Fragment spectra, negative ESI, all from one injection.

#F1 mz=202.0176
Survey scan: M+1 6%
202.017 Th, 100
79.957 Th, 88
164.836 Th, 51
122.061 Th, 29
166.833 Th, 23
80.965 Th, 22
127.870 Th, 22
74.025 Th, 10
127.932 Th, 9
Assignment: Likely formula C7H9NO4S ([M-H]-, ion C7H8NO4S-). (p = 0.99). Eluted at 174 s. Collision energy 30.
Assigned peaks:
74.025 C2H4NO2-
80.965 HO3S-
122.061 C7H8NO-
202.017 C7H8NO4S- precursor

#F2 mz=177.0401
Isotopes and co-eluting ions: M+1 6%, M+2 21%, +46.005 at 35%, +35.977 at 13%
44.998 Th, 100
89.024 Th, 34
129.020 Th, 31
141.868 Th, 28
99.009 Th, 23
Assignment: The ion is C6H9O6-. (p = 1.00). Eluted at 174 s. Collision energy 30.
Assigned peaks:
44.998 CHO2-
89.024 C3H5O3-
99.009 C4H3O3-
129.020 C5H5O4-

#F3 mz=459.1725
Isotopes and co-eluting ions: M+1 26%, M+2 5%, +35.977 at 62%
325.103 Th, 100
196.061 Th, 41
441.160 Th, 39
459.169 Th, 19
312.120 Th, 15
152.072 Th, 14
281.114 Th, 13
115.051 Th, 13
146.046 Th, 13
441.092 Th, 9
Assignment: Likely formula C18H28N4O10 ([M-H]-, ion C18H27N4O10-). Class: Polypeptides. (p = 0.98). Eluted at 174 s. Collision energy 30.
Candidates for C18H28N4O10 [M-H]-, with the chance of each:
CC(=O)NCC(=O)NC(CC(=O)O)C(=O)NC(C(=O)NC(CCC(=O)O)C(=O)O)C(C)C: 44%
other: 56%
Assigned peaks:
115.051 C4H7N2O2-
146.046 C5H8NO4-
152.072 C8H10NO2-
196.061 C9H10NO4-
281.114 C13H17N2O5-
312.120 C13H18N3O6-
325.103 C14H17N2O7-
459.169 C18H27N4O10- precursor

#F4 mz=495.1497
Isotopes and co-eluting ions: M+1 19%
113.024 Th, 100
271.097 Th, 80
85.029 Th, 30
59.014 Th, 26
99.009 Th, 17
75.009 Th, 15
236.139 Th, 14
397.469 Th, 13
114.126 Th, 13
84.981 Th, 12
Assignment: The ion is C23H27O12-. (p = 0.90). Eluted at 175 s. Collision energy 30.
Assigned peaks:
59.014 C2H3O2-
75.009 C2H3O3-
85.029 C4H5O2-
99.009 C4H3O3-
113.024 C5H5O3-
271.097 C16H15O4-

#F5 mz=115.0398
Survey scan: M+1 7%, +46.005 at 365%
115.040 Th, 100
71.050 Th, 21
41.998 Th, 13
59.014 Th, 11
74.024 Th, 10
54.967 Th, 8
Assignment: The ion is C5H7O3-. (p = 1.00). Eluted at 175 s. Collision energy 30.
Assigned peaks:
59.014 C2H3O2-
71.050 C4H7O-
115.040 C5H7O3- precursor

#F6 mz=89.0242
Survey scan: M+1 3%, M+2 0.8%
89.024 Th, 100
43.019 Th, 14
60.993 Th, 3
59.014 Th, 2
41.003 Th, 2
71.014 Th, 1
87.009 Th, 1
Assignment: The ion is C3H5O3-. May be an in-source fragment. (p = 1.00). Eluted at 175 s. Collision energy 30.
Assigned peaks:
41.003 C2HO-
43.019 C2H3O-
59.014 C2H3O2-
60.993 CHO3-
71.014 C3H3O2-
89.024 C3H5O3- precursor

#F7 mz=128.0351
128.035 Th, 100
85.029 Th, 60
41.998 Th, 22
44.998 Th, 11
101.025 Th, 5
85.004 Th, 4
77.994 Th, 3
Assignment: The ion is C5H6NO3-. May be an in-source fragment. (p = 1.00). Eluted at 176 s. Collision energy 30.
Assigned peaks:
41.998 CNO-
44.998 CHO2-
85.029 C4H5O2-
101.025 C4H5O3-
128.035 C5H6NO3- precursor

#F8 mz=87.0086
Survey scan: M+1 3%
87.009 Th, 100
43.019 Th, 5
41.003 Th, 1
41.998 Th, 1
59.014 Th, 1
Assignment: The ion is C3H3O3-. May be an in-source fragment. (p = 1.00). Eluted at 176 s. Collision energy 30.
Assigned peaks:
41.003 C2HO-
43.019 C2H3O-
59.014 C2H3O2-
87.009 C3H3O3- precursor

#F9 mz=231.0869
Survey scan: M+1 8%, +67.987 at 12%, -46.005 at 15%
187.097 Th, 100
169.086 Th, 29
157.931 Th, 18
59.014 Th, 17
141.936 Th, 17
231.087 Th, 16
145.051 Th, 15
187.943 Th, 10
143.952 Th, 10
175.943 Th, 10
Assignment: The ion is C10H15O6-. (p = 0.99). Eluted at 176 s. Collision energy 30.
Assigned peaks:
59.014 C2H3O2-
145.051 C6H9O4-
169.086 C9H13O3-
187.097 C9H15O4-
231.087 C10H15O6- precursor

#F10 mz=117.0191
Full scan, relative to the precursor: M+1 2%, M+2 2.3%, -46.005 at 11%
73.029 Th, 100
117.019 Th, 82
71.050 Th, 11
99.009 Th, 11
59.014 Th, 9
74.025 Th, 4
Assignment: The ion is C4H5O4-. (p = 1.00). Eluted at 176 s. Collision energy 30.
Assigned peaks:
59.014 C2H3O2-
73.029 C3H5O2-
99.009 C4H3O3-
117.019 C4H5O4- precursor

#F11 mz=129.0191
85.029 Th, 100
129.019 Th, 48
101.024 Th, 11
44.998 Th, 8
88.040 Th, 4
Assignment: Likely formula C5H6O4 ([M-H]-, ion C5H5O4-). (p = 0.97). Eluted at 177 s. Collision energy 30.
Candidates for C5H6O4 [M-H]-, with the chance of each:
Citraconic acid, CC(=CC(=O)O)C(=O)O: 17%
2-methyl-3,4-dioxobutanoic acid, CC(C(=O)O)C(=O)C=O: 7%
O=C1CCC(C(=O)O)O1: 4%
2,5-dioxopentanoic acid, O=CCCC(=O)C(=O)O: 4%
other: 68%
Assigned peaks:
44.998 CHO2-
85.029 C4H5O2-
101.024 C4H5O3-
129.019 C5H5O4- precursor

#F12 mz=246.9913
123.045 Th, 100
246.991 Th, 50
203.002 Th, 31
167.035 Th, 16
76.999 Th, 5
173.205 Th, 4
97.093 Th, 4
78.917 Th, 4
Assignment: Likely formula C8H8O7S ([M-H]-, ion C8H7O7S-). (p = 0.98). Eluted at 178 s. Collision energy 30.
Candidates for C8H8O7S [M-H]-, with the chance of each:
2-[4-hydroxy-3-(sulfooxy)phenyl]acetic acid, O=C(O)Cc1ccc(O)c(OS(=O)(=O)O)c1: 12%
Sulfonyloxydihydroxyphenylacetic acid, O=C(O)Cc1ccc(OS(=O)(=O)O)c(O)c1: 9%
other: 79%
Assigned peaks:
123.045 C7H7O2-
167.035 C8H7O4-
203.002 C7H7O5S-
246.991 C8H7O7S- precursor

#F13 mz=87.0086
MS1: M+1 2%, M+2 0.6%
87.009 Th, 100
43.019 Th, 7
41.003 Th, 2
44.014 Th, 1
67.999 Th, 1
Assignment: The ion is C3H3O3-. (p = 1.00). Eluted at 180 s. Collision energy 30.
Assigned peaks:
41.003 C2HO-
43.019 C2H3O-
87.009 C3H3O3- precursor

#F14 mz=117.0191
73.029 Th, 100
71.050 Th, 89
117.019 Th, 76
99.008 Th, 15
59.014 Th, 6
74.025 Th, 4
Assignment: The ion is C4H5O4-. (p = 1.00). Eluted at 181 s. Collision energy 30.
Assigned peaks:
59.014 C2H3O2-
73.029 C3H5O2-
99.008 C4H3O3-
117.019 C4H5O4- precursor

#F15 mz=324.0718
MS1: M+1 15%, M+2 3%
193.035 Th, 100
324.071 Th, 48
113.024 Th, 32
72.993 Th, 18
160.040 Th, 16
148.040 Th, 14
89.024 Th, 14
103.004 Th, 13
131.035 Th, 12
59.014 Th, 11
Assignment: Likely formula C14H15NO8 ([M-H]-, ion C14H14NO8-). (p = 0.99). Eluted at 181 s. Collision energy 30.
Assigned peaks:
59.014 C2H3O2-
72.993 C2HO3-
89.024 C3H5O3-
103.004 C3H3O4-
113.024 C5H5O3-
131.035 C5H7O4-
148.040 C8H6NO2-
160.040 C9H6NO2-
193.035 C6H9O7-
324.071 C14H14NO8- precursor

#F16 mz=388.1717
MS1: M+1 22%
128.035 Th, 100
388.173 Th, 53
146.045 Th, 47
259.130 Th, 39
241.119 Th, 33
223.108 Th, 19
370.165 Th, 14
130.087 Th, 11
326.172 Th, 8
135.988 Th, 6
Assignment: The ion is C16H26N3O8-. (p = 1.00). Eluted at 181 s. Collision energy 30.
Assigned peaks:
128.035 C5H6NO3-
130.087 C6H12NO2-
135.988 C2H2NO6-
146.045 C5H8NO4-
223.108 C11H15N2O3-
241.119 C11H17N2O4-
259.130 C11H19N2O5-
326.172 C15H24N3O5-
388.173 C16H26N3O8- precursor

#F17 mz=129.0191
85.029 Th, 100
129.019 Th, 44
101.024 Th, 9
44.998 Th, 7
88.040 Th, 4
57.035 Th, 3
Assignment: Likely formula C5H6O4 ([M-H]-, ion C5H5O4-). (p = 0.98). Eluted at 182 s. Collision energy 30.
Candidates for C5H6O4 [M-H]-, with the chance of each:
Citraconic acid, CC(=CC(=O)O)C(=O)O: 34%
2-methyl-3,4-dioxobutanoic acid, CC(C(=O)O)C(=O)C=O: 7%
O=C1CCC(C(=O)O)O1: 4%
2,5-dioxopentanoic acid, O=CCCC(=O)C(=O)O: 4%
other: 51%
Assigned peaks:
44.998 CHO2-
85.029 C4H5O2-
101.024 C4H5O3-
129.019 C5H5O4- precursor

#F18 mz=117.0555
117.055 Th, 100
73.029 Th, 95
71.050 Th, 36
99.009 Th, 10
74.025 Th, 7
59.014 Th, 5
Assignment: The ion is C5H9O3-. (p = 1.00). Eluted at 182 s. Collision energy 30.
Assigned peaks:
59.014 C2H3O2-
71.050 C4H7O-
73.029 C3H5O2-
117.055 C5H9O3- precursor

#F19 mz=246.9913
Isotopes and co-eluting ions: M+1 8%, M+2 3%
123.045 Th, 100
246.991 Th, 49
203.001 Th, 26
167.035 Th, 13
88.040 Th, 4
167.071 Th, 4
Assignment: Likely formula C8H8O7S ([M-H]-, ion C8H7O7S-). Class: Organic sulfuric acids and derivatives. (p = 0.98). Eluted at 182 s. Collision energy 30.
Candidates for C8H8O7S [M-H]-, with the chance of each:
2-[4-hydroxy-3-(sulfooxy)phenyl]acetic acid, O=C(O)Cc1ccc(O)c(OS(=O)(=O)O)c1: 12%
Sulfonyloxydihydroxyphenylacetic acid, O=C(O)Cc1ccc(OS(=O)(=O)O)c(O)c1: 9%
other: 79%
Assigned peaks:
123.045 C7H7O2-
167.035 C8H7O4-
203.001 C7H7O5S-
246.991 C8H7O7S- precursor

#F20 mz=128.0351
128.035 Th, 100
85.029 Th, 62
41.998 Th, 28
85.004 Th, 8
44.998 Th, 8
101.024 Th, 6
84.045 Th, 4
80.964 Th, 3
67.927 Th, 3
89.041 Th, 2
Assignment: The ion is C5H6NO3-. May be an in-source fragment. (p = 1.00). Eluted at 183 s. Collision energy 30.
Assigned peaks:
41.998 CNO-
44.998 CHO2-
84.045 C4H6NO-
85.029 C4H5O2-
101.024 C4H5O3-
128.035 C5H6NO3- precursor

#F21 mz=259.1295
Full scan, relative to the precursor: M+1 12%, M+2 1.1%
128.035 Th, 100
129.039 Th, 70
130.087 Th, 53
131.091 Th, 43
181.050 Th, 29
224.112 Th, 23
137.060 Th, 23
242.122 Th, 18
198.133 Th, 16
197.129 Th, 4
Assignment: Likely formula C11H20N2O5 ([M-H]-, ion C11H19N2O5-). (p = 1.00). Eluted at 184 s. Collision energy 30.
Candidates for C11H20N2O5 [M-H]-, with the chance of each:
gamma-Glu-Ile, CCC(C)C(NC(=O)CCC(N)C(=O)O)C(=O)O: 10%
gamma-Glutamylleucine, CC(C)CC(NC(=O)CCC(N)C(=O)O)C(=O)O: 7%
2-[[(4S)-4-amino-4-carboxybutanoyl]amino]hexanoic acid, CCCCC(NC(=O)CCC(N)C(=O)O)C(=O)O: 6%
other: 77%
Assigned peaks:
128.035 C5H6NO3-
130.087 C6H12NO2-
137.060 C8H9O2-
181.050 C9H9O4-
197.129 C10H17N2O2-

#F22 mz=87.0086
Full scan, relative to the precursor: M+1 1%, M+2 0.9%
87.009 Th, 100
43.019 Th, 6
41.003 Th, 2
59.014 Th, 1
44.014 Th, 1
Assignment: The ion is C3H3O3-. May be an in-source fragment. (p = 1.00). Eluted at 185 s. Collision energy 30.
Assigned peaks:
41.003 C2HO-
43.019 C2H3O-
59.014 C2H3O2-
87.009 C3H3O3- precursor

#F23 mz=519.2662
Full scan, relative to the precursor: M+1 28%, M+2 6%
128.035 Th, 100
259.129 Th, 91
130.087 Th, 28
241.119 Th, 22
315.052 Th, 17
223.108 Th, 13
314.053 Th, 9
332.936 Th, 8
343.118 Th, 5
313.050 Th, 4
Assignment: The ion is C22H39N4O10-. Class: Carboxylic acids and derivatives. (p = 0.99). Eluted at 185 s. Collision energy 30.
Assigned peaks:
128.035 C5H6NO3-
130.087 C6H12NO2-
223.108 C11H15N2O3-
241.119 C11H17N2O4-
259.129 C11H19N2O5-
343.118 C19H19O6-

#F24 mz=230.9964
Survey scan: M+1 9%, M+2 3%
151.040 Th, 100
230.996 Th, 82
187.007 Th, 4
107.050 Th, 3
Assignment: Likely formula C8H8O6S ([M-H]-, ion C8H7O6S-). (p = 0.99). Eluted at 185 s. Collision energy 30.
Candidates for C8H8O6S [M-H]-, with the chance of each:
2-[4-(sulfooxy)phenyl]acetic acid, O=C(O)Cc1ccc(OS(=O)(=O)O)cc1: 35%
3-Hydroxyphenylaceitic acid sulfate, O=C(O)Cc1cccc(OS(=O)(=O)O)c1: 4%
other: 61%
Assigned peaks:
151.040 C8H7O3-
230.996 C8H7O6S- precursor

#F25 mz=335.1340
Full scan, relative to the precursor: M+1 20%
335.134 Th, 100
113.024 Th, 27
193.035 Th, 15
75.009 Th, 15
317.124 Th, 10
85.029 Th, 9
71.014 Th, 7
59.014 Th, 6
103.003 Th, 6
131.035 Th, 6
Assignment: Likely formula C14H24O9 ([M-H]-, ion C14H23O9-). (p = 0.99). Eluted at 186 s. Collision energy 30.
Assigned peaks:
59.014 C2H3O2-
71.014 C3H3O2-
75.009 C2H3O3-
85.029 C4H5O2-
103.003 C3H3O4-
113.024 C5H5O3-
131.035 C5H7O4-
193.035 C6H9O7-
317.124 C14H21O8-
335.134 C14H23O9- precursor

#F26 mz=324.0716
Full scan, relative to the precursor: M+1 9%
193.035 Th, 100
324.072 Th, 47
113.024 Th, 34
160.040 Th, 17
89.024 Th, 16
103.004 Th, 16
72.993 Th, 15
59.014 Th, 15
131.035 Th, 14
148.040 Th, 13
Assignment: Likely formula C14H15NO8 ([M-H]-, ion C14H14NO8-). (p = 0.98). Eluted at 186 s. Collision energy 30.
Assigned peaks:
59.014 C2H3O2-
72.993 C2HO3-
89.024 C3H5O3-
103.004 C3H3O4-
113.024 C5H5O3-
131.035 C5H7O4-
148.040 C8H6NO2-
160.040 C9H6NO2-
193.035 C6H9O7-
324.072 C14H14NO8- precursor

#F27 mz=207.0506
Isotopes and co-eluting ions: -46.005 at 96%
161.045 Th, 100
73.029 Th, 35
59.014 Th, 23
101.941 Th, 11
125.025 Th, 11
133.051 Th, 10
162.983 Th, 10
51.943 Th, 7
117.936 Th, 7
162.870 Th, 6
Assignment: The ion is C7H11O7-. (p = 1.00). Eluted at 186 s. Collision energy 30.
Assigned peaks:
59.014 C2H3O2-
73.029 C3H5O2-
125.025 C6H5O3-
133.051 C5H9O4-
161.045 C6H9O5-

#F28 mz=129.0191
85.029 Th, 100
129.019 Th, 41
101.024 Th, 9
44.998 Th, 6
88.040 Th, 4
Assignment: Likely formula C5H6O4 ([M-H]-, ion C5H5O4-). (p = 0.98). Eluted at 187 s. Collision energy 30.
Candidates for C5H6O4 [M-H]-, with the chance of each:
Citraconic acid, CC(=CC(=O)O)C(=O)O: 34%
2-methyl-3,4-dioxobutanoic acid, CC(C(=O)O)C(=O)C=O: 7%
O=C1CCC(C(=O)O)O1: 4%
2,5-dioxopentanoic acid, O=CCCC(=O)C(=O)O: 4%
other: 51%
Assigned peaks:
44.998 CHO2-
85.029 C4H5O2-
101.024 C4H5O3-
129.019 C5H5O4- precursor

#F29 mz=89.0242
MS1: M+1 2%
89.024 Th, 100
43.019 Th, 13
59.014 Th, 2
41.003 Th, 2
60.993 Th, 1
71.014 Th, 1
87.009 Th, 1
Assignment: The ion is C3H5O3-. (p = 1.00). Eluted at 188 s. Collision energy 30.
Assigned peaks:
41.003 C2HO-
43.019 C2H3O-
59.014 C2H3O2-
60.993 CHO3-
71.014 C3H3O2-
89.024 C3H5O3- precursor

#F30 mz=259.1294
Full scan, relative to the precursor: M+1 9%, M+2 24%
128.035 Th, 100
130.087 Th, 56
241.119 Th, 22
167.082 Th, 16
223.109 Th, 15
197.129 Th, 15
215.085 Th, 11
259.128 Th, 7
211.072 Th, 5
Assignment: The ion is C11H19N2O5-. (p = 1.00). Eluted at 189 s. Collision energy 30.
Assigned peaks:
128.035 C5H6NO3-
130.087 C6H12NO2-
167.082 C8H11N2O2-
197.129 C10H17N2O2-
211.072 C9H11N2O4-
223.109 C11H15N2O3-
241.119 C11H17N2O4-
259.128 C11H19N2O5- precursor

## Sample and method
Sample origin: Mus musculus
MS platform: Thermo Orbitrap Exploris 120
Material: ileal contents
Dose: 0 mg/kg
Time: 8 weeks
Extract: 80% methanol-water
Strain: C57BL/6J
Treatment: saline control (gavage)
Data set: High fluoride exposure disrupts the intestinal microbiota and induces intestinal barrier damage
